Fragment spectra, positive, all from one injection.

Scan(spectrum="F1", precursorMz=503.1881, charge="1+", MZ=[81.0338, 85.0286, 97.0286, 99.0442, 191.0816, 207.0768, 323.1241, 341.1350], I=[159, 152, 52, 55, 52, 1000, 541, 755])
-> Likely formula C21H30N2O12 ([M+H]+, ion C21H31N2O12+). Elutes at 101 s.
Peak assignments: 81.0338: C5H5O+; 85.0286: C4H5O2+; 97.0286: C5H5O2+; 99.0442: C5H7O2+; 191.0816: C10H11N2O2+; 207.0768: C10H11N2O3+; 323.1241: C15H19N2O6+ loss of C6H12O6; 341.1350: C15H21N2O7+ loss of C6H10O5

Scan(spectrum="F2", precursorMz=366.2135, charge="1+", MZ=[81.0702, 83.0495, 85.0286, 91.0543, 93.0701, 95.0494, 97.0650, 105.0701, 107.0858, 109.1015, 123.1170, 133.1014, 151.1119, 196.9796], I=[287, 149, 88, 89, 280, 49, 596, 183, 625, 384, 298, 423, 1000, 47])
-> Likely formula C16H28O8 ([M+NH4]+, ion C16H32NO8+). Elutes at 102 s.
Peak assignments: 81.0702: C6H9+; 83.0495: C5H7O+; 85.0286: C4H5O2+; 91.0543: C7H7+; 93.0701: C7H9+; 95.0494: C6H7O+; 97.0650: C6H9O+; 105.0701: C8H9+; 107.0858: C8H11+; 109.1015: C8H13+; 123.1170: C9H15+; 133.1014: C10H13+; 151.1119: C10H15O+

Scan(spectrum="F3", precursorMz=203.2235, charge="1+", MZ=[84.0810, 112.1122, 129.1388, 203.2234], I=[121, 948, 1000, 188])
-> Spermine, NCCCNCCCCNCCCN; C10H26N4, [M+H]+. No standard was run. Elutes at 104 s.
Peak assignments: 84.0810: C5H10N+ loss of C5H17N3; 129.1388: C7H17N2+ (*CCCCNCCCN); 203.2234: C10H27N4+ precursor
Possible structures for C10H26N4 [M+H]+ (probability): Spermine, NCCCNCCCCNCCCN (0.92); other (0.08)

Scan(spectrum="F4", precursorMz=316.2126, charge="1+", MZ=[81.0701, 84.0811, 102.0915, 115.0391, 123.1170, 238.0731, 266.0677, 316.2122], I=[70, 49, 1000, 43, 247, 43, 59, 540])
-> Likely formula C16H29NO5 ([M+H]+, ion C16H30NO5+). Elutes at 105 s.
Peak assignments: 81.0701: C6H9+; 84.0811: C5H10N+; 102.0915: C5H12NO+; 115.0391: C5H7O3+; 123.1170: C9H15+ loss of C7H15NO5; 316.2122: C16H30NO5+ precursor
Possible structures for C16H29NO5 [M+H]+ (probability): COC(=O)CCC(=O)OCCN1C(C)(C)CC(O)CC1(C)C (0.11); CC1(C)CC(OC(=O)CCCC(=O)O)CC(C)(C)N1CCO (in silico) (0.03); COC(=O)CCC(=O)OC1CC(C)(C)N(CCO)C(C)(C)C1 (in silico) (0.03); other (0.83)

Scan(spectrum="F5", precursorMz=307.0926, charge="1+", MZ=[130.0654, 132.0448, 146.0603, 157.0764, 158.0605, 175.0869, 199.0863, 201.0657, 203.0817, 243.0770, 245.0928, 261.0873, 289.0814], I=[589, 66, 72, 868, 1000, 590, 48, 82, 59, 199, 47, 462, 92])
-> Likely formula C14H14N2O6 ([M+H]+, ion C14H15N2O6+). Elutes at 107 s.
Peak assignments: 130.0654: C9H8N+ loss of C5H7NO6; 132.0448: C8H6NO+ loss of C6H9NO5; 146.0603: C9H8NO+ loss of C5H7NO5; 157.0764: C10H9N2+ loss of C4H6O6; 158.0605: C10H8NO+ loss of C4H7NO5; 175.0869: C10H11N2O+ loss of C4H4O5; 199.0863: C12H11N2O+ loss of C2H4O5; 201.0657: C11H9N2O2+ loss of C3H6O4; 203.0817: C11H11N2O2+ loss of C3H4O4; 243.0770: C13H11N2O3+ loss of CH2O2 + H2O; 245.0928: C13H13N2O3+ loss of CH2O3; 261.0873: C13H13N2O4+ loss of CH2O2; 289.0814: C14H13N2O5+ loss of H2O

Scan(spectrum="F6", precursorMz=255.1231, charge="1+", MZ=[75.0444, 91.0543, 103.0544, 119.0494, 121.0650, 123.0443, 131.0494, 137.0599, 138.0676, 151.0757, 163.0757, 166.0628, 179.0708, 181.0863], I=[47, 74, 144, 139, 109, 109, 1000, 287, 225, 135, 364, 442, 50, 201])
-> Likely formula C13H18O5 ([M+H]+, ion C13H19O5+). Elutes at 107 s.
Peak assignments: 75.0444: C3H7O2+ loss of C10H12O3; 91.0543: C7H7+ loss of C6H12O5; 103.0544: C8H7+ loss of C5H12O5; 119.0494: C8H7O+ loss of C5H12O4; 121.0650: C8H9O+ loss of C5H10O4; 123.0443: C7H7O2+ loss of C6H12O3; 131.0494: C9H7O+ loss of C4H12O4; 137.0599: C8H9O2+ loss of C5H10O3; 138.0676: C8H10O2+•; 151.0757: C9H11O2+ loss of C4H8O3; 163.0757: C10H11O2+ loss of C3H8O3; 166.0628: C9H10O3+•; 179.0708: C10H11O3+ loss of C3H8O2; 181.0863: C10H13O3+ loss of C3H6O2

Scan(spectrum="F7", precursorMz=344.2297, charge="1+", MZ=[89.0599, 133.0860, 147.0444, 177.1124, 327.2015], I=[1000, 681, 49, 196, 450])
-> heptaethylene glycol, OCCOCCOCCOCCOCCOCCOCCO; C14H30O8, [M+NH4]+. No standard was run. Elutes at 108 s.
Peak assignments: 89.0599: C4H9O2+ (*CCOCCO); 133.0860: C6H13O3+ (*CCOCCOCCO); 147.0444: C9H7O2+ loss of C5H27NO6; 177.1124: C8H17O4+ (*CCOCCOCCOCCO); 327.2015: C14H31O8+ loss of NH3
Possible structures for C14H30O8 [M+NH4]+ (probability): heptaethylene glycol, OCCOCCOCCOCCOCCOCCOCCO (0.95); other (0.05)

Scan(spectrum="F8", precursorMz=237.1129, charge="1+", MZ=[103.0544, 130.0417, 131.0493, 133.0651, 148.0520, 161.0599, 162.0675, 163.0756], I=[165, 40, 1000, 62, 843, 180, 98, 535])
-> Ion formula C13H17O4+; adduct and structure open. Elutes at 108 s.
Peak assignments: 103.0544: C8H7+ loss of C5H10O4; 131.0493: C9H7O+ loss of C4H10O3; 133.0651: C9H9O+ loss of C4H8O3; 148.0520: C9H8O2+•; 161.0599: C10H9O2+ loss of C3H8O2; 163.0756: C10H11O2+ loss of C3H6O2

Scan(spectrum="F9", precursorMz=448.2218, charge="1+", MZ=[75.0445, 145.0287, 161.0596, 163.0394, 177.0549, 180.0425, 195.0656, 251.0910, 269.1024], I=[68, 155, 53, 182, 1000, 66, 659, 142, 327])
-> No confident match or formula. Elutes at 112 s.

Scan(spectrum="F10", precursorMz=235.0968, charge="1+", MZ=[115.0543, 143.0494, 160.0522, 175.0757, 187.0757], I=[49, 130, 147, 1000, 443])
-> Ion formula C13H15O4+; adduct and structure open. Elutes at 113 s.
Peak assignments: 115.0543: C9H7+ loss of C4H8O4; 143.0494: C10H7O+ loss of C3H8O3; 160.0522: C10H8O2+•; 175.0757: C11H11O2+ loss of C2H4O2; 187.0757: C12H11O2+ loss of CH4O2

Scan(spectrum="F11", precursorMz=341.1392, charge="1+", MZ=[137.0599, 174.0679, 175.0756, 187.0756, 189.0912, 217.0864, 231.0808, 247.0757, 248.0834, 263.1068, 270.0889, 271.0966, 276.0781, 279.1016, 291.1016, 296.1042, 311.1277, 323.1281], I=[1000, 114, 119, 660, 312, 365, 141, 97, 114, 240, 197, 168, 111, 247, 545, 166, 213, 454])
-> Ion formula C20H21O5+; adduct and structure open. Elutes at 114 s.
Peak assignments: 137.0599: C8H9O2+; 174.0679: C11H10O2+•; 175.0756: C11H11O2+ loss of C9H10O3; 187.0756: C12H11O2+ loss of C8H10O3; 189.0912: C12H13O2+ loss of C8H8O3; 217.0864: C13H13O3+ loss of C7H8O2; 231.0808: C17H11O+ loss of C3H10O4; 247.0757: C17H11O2+ loss of C3H10O3; 248.0834: C17H12O2+•; 263.1068: C18H15O2+ loss of C2H6O3; 270.0889: C16H14O4+•; 271.0966: C16H15O4+ loss of C4H6O; 276.0781: C18H12O3+•; 279.1016: C18H15O3+ loss of C2H6O2; 291.1016: C19H15O3+ loss of CH6O2; 296.1042: C18H16O4+•; 311.1277: C19H19O4+ loss of CH2O; 323.1281: C20H19O4+ loss of H2O

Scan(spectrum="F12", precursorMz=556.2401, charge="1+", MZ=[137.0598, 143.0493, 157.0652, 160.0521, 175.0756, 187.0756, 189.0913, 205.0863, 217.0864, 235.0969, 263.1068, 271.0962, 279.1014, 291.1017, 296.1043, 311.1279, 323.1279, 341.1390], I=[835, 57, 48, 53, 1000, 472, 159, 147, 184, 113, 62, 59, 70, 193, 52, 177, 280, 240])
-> Level 2: C26H34O12 | [M+NH4]+ | OCC1C(c2ccc(OC3OC(CO)C(O)C(O)C3O)c(OC)c2)OCC1C(O)c1ccc(O)c(OC)c1 Could also be Olivil 4'-O-glucoside (COc1cc(C2OCC(O)(Cc3ccc(OC4OC(CO)C(O)C(O)C4O)c(OC)c3)C2CO)ccc1O). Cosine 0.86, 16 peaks. Elutes at 114 s.
Peak assignments: 137.0598: C8H9O2+; 157.0652: C11H9O+; 175.0756: C11H11O2+; 187.0756: C12H11O2+; 189.0913: C12H13O2+; 205.0863: C12H13O3+; 217.0864: C13H13O3+; 271.0962: C16H15O4+; 279.1014: C18H15O3+; 291.1017: C19H15O3+

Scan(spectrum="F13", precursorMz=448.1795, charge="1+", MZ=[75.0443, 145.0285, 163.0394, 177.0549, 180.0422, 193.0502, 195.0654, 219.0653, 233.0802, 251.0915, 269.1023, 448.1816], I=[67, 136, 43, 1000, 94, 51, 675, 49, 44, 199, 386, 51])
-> Unassigned. Elutes at 115 s.

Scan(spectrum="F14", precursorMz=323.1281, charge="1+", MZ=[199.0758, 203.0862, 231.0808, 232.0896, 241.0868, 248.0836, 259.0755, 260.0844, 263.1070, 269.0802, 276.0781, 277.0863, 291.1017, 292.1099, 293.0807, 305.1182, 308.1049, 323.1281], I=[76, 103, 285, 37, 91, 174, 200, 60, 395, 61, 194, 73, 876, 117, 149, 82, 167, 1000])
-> Ion formula C20H19O4+; adduct and structure open. Elutes at 115 s.
Peak assignments: 199.0758: C13H11O2+ loss of C7H8O2; 203.0862: C16H11+ loss of C4H8O4; 231.0808: C17H11O+ loss of C3H8O3; 241.0868: C15H13O3+ loss of C5H6O; 248.0836: C17H12O2+•; 259.0755: C18H11O2+ loss of C2H8O2; 263.1070: C18H15O2+ loss of C2H4O2; 269.0802: C16H13O4+ loss of C4H6; 276.0781: C18H12O3+•; 277.0863: C18H13O3+ loss of C2H6O; 291.1017: C19H15O3+ loss of CH4O; 292.1099: C19H16O3+•; 293.0807: C18H13O4+ loss of C2H6; 305.1182: C20H17O3+ loss of H2O; 308.1049: C19H16O4+•; 323.1281: C20H19O4+ precursor

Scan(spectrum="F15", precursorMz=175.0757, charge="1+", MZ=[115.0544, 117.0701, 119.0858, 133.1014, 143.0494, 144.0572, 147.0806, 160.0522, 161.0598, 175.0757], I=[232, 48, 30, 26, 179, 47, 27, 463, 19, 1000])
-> Ion formula C11H11O2+; adduct and structure open. Elutes at 116 s.
Peak assignments: 115.0544: C9H7+ loss of C2H4O2; 117.0701: C9H9+ loss of C2H2O2; 119.0858: C9H11+ loss of C2O2; 143.0494: C10H7O+ loss of CH4O; 144.0572: C10H8O+•; 147.0806: C10H11O+ loss of CO; 160.0522: C10H8O2+•; 161.0598: C10H9O2+ loss of CH2; 175.0757: C11H11O2+ precursor

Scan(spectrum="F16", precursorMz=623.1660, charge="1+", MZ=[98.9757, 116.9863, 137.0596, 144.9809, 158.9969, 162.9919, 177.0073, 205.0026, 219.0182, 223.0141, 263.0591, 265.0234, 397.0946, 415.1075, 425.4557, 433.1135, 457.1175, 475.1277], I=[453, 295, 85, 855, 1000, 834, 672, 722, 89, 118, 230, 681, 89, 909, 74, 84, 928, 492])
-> Unknown. Elutes at 116 s.

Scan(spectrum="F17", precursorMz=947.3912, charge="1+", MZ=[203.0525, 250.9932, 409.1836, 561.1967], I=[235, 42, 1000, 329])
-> Unknown. Elutes at 117 s.

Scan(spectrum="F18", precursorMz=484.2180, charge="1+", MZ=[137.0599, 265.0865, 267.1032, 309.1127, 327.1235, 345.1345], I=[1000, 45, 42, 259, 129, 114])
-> Not annotated. Elutes at 117 s.

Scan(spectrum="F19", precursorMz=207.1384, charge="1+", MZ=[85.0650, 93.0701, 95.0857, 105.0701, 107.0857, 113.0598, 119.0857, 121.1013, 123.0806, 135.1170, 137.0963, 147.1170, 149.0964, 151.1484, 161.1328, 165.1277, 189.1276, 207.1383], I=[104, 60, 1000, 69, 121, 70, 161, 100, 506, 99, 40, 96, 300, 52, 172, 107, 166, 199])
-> Ion formula C13H19O2+; adduct and structure open. Elutes at 117 s.
Peak assignments: 85.0650: C5H9O+ loss of C8H10O; 93.0701: C7H9+ loss of C6H10O2; 95.0857: C7H11+ loss of C6H8O2; 105.0701: C8H9+ loss of C5H10O2; 107.0857: C8H11+ loss of C5H8O2; 113.0598: C6H9O2+ loss of C7H10; 119.0857: C9H11+ loss of C4H8O2; 121.1013: C9H13+ loss of C4H6O2; 123.0806: C8H11O+ loss of C5H8O; 135.1170: C10H15+ loss of C3H4O2; 137.0963: C9H13O+ loss of C4H6O; 147.1170: C11H15+ loss of C2H4O2; 149.0964: C10H13O+ loss of C3H6O; 151.1484: C11H19+ loss of C2O2; 161.1328: C12H17+ loss of CH2O2; 165.1277: C11H17O+ loss of C2H2O; 189.1276: C13H17O+ loss of H2O; 207.1383: C13H19O2+ precursor

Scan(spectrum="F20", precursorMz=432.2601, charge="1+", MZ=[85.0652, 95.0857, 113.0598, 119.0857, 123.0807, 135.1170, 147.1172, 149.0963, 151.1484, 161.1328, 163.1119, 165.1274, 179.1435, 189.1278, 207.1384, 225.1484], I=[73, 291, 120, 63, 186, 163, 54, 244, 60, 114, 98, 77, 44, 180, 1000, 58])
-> Likely formula C21H34O8 ([M+NH4]+, ion C21H38NO8+). Elutes at 117 s.
Peak assignments: 85.0652: C5H9O+; 95.0857: C7H11+; 113.0598: C6H9O2+; 119.0857: C9H11+; 123.0807: C8H11O+; 135.1170: C10H15+; 147.1172: C11H15+; 149.0963: C10H13O+; 151.1484: C11H19+; 161.1328: C12H17+; 163.1119: C11H15O+; 165.1274: C11H17O+; 179.1435: C12H19O+; 189.1278: C13H17O+; 207.1384: C13H19O2+; 225.1484: C13H21O3+

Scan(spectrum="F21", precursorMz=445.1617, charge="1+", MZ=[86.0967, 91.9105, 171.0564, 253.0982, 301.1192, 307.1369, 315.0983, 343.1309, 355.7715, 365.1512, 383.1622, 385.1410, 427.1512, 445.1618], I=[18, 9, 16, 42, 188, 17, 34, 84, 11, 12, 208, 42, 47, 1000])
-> Likely formula C17H30N2O8S ([M+Na]+, ion C17H30N2NaO8S+). This ion alone may not settle the call. Elutes at 118 s.
Peak assignments: 86.0967: C5H12N+; 253.0982: C10H18N2NaO2S+ loss of C7H12O6; 307.1369: C11H24NaO8+ loss of C6H6N2S; 315.0983: C11H20N2NaO5S+ loss of C6H10O3; 343.1309: C13H24N2NaO5S+ loss of C4H6O3; 365.1512: C16H26N2NaO4S+ loss of CH4O4; 383.1622: C16H28N2NaO5S+ loss of CH2O3; 385.1410: C15H26N2NaO6S+ loss of C2H4O2; 427.1512: C17H28N2NaO7S+ loss of H2O; 445.1618: C17H30N2NaO8S+ precursor

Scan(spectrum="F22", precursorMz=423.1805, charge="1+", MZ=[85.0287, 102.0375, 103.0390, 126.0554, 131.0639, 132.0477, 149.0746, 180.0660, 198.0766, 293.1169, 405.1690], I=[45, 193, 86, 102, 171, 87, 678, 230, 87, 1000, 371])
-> Likely formula C17H30N2O8S ([M+H]+, ion C17H31N2O8S+). Elutes at 118 s.
Peak assignments: 85.0287: C4H5O2+; 102.0375: C4H8NS+; 126.0554: C6H8NO2+; 131.0639: C5H11N2S+; 132.0477: C5H10NOS+; 149.0746: C5H13N2OS+; 180.0660: C9H10NO3+; 198.0766: C9H12NO4+; 293.1169: C11H21N2O5S+ loss of C6H10O3; 405.1690: C17H29N2O7S+ loss of H2O
Possible structures for C17H30N2O8S [M+H]+ (probability): CC(C)(CO)C(O)C(=O)NCCC(=O)NCCSC(=O)CC(O)CCC(=O)O (0.11); CC(O)(CC(=O)O)CC(=O)SCCNC(=O)CCNC(=O)C(O)C(C)(C)CO (in silico) (0.05); other (0.84)

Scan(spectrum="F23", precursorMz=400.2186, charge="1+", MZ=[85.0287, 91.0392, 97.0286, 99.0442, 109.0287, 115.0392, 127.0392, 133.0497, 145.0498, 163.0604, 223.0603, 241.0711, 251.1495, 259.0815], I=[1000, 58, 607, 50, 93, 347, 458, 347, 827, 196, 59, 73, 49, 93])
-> Likely formula C16H30O10 ([M+NH4]+, ion C16H34NO10+). Elutes at 119 s.
Peak assignments: 85.0287: C4H5O2+; 91.0392: C3H7O3+; 97.0286: C5H5O2+; 99.0442: C5H7O2+; 109.0287: C6H5O2+; 115.0392: C5H7O3+; 127.0392: C6H7O3+; 133.0497: C5H9O4+; 145.0498: C6H9O4+; 163.0604: C6H11O5+; 251.1495: C11H23O6+ loss of C5H11NO4
Possible structures for C16H30O10 [M+NH4]+ (probability): CC(C)CCOC1OC(COC2OCC(O)C(O)C2O)C(O)C(O)C1O (0.13); CCCCCOC1OC(COC2OCC(O)C(O)C2O)C(O)C(O)C1O (in silico) (0.07); other (0.80)

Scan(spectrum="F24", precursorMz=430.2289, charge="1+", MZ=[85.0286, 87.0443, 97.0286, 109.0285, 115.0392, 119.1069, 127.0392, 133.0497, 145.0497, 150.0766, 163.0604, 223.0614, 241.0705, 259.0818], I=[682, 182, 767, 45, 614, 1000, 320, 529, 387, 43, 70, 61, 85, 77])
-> Level 3: related to the [M+NH4]+ ion of 3-Hexenylvicianoside, CCC=CCCOC1OC(COC2OCC(O)C(O)C2O)C(O)C(O)C1O, with +H2O (+18.0106 Da). That gives C17H36NO11+. Treat the relationship as a lead only. Elutes at 119 s.
Peak assignments: 85.0286: C4H5O2+; 87.0443: C4H7O2+; 97.0286: C5H5O2+; 109.0285: C6H5O2+; 115.0392: C5H7O3+; 119.1069: C6H15O2+; 127.0392: C6H7O3+; 133.0497: C5H9O4+; 145.0497: C6H9O4+; 150.0766: C5H12NO4+; 163.0604: C6H11O5+

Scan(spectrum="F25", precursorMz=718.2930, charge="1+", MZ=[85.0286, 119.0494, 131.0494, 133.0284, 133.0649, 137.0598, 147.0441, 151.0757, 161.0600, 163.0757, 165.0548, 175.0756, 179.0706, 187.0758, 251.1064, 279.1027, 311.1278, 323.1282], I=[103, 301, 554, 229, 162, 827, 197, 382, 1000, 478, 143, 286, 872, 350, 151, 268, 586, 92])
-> Likely formula C32H44O17 ([M+NH4]+, ion C32H48NO17+). Elutes at 120 s.
Peak assignments: 85.0286: C4H5O2+; 119.0494: C8H7O+; 131.0494: C9H7O+; 133.0284: C8H5O2+; 133.0649: C9H9O+; 137.0598: C8H9O2+; 147.0441: C9H7O2+; 151.0757: C9H11O2+; 161.0600: C10H9O2+; 163.0757: C10H11O2+; 165.0548: C9H9O3+; 175.0756: C11H11O2+; 179.0706: C10H11O3+; 187.0758: C12H11O2+; 251.1064: C17H15O2+; 279.1027: C18H15O3+; 311.1278: C19H19O4+; 323.1282: C20H19O4+
Possible structures for C32H44O17 [M+NH4]+ (probability): COc1cc(C=CCOC2OC(CO)C(O)C(O)C2O)ccc1OC(CO)C(O)c1ccc(OC2OC(CO)C(O)C(O)C2O)c(OC)c1 (0.14); COc1cc(C=CCO)ccc1OC(CO)C(OC1OC(CO)C(O)C(O)C1O)c1ccc(OC2OC(CO)C(O)C(O)C2O)c(OC)c1 (in silico) (0.03); other (0.83)

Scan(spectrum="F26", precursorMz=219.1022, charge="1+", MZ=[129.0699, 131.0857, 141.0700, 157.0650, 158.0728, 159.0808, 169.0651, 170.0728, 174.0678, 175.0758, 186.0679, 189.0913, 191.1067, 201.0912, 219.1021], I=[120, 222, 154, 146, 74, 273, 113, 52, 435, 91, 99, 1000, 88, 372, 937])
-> Ion formula C13H15O3+; adduct and structure open. Elutes at 125 s.
Peak assignments: 129.0699: C10H9+ loss of C3H6O3; 131.0857: C10H11+ loss of C3H4O3; 141.0700: C11H9+ loss of C2H6O3; 157.0650: C11H9O+ loss of C2H6O2; 159.0808: C11H11O+ loss of C2H4O2; 169.0651: C12H9O+ loss of CH6O2; 174.0678: C11H10O2+•; 175.0758: C11H11O2+ loss of C2H4O; 189.0913: C12H13O2+ loss of CH2O; 191.1067: C12H15O2+ loss of CO; 201.0912: C13H13O2+ loss of H2O; 219.1021: C13H15O3+ precursor

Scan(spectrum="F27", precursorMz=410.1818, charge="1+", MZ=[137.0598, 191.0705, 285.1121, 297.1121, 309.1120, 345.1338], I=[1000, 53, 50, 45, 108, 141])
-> Likely formula C20H24O8 ([M+NH4]+, ion C20H28NO8+). Elutes at 126 s.
Peak assignments: 137.0598: C8H9O2+; 191.0705: C11H11O3+; 285.1121: C17H17O4+ loss of C3H11NO4; 297.1121: C18H17O4+ loss of C2H11NO4; 309.1120: C19H17O4+ loss of CH11NO4; 345.1338: C19H21O6+ loss of CH7NO2
Possible structures for C20H24O8 [M+NH4]+ (probability): Massoniresinol, COc1cc(CC2(O)COC(c3ccc(O)c(OC)c3)C2(O)CO)ccc1O (0.09); COc1cc(C2Oc3c(OC)cc(C(O)C(O)CO)cc3C2CO)ccc1O (0.06); other (0.85)

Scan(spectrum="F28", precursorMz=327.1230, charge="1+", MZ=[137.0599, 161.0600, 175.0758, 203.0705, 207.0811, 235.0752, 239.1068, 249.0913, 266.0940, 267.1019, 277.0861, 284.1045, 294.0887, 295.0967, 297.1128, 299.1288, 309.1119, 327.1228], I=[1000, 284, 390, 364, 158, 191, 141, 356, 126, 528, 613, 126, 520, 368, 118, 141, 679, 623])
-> Ion formula C19H19O5+; adduct and structure open. Elutes at 126 s.
Peak assignments: 137.0599: C8H9O2+ loss of C11H10O3; 161.0600: C10H9O2+ loss of C9H10O3; 175.0758: C11H11O2+ loss of C8H8O3; 203.0705: C12H11O3+ loss of C7H8O2; 207.0811: C15H11O+ loss of C4H8O4; 235.0752: C16H11O2+ loss of C3H8O3; 239.1068: C16H15O2+ loss of C3H4O3; 249.0913: C17H13O2+ loss of C2H6O3; 266.0940: C17H14O3+•; 267.1019: C17H15O3+ loss of C2H4O2; 277.0861: C18H13O3+ loss of CH6O2; 284.1045: C17H16O4+•; 294.0887: C18H14O4+•; 295.0967: C18H15O4+ loss of CH4O; 297.1128: C18H17O4+ loss of CH2O; 299.1288: C18H19O4+ loss of CO; 309.1119: C19H17O4+ loss of H2O; 327.1228: C19H19O5+ precursor

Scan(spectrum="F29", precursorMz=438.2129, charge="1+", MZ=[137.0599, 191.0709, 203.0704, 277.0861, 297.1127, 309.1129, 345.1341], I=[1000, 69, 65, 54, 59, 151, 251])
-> Likely formula C22H28O8 ([M+NH4]+, ion C22H32NO8+). Elutes at 127 s.
Peak assignments: 137.0599: C8H9O2+; 191.0709: C11H11O3+; 203.0704: C12H11O3+; 309.1129: C19H17O4+ loss of C3H15NO4; 345.1341: C19H21O6+ loss of C3H11NO2

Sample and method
Sample origin: Cucumis melo
Instrument: Q Exactive
Material: stem 2
Treatment: Pseudomonas 1606 and 3610 together
Data set: bacterized plants
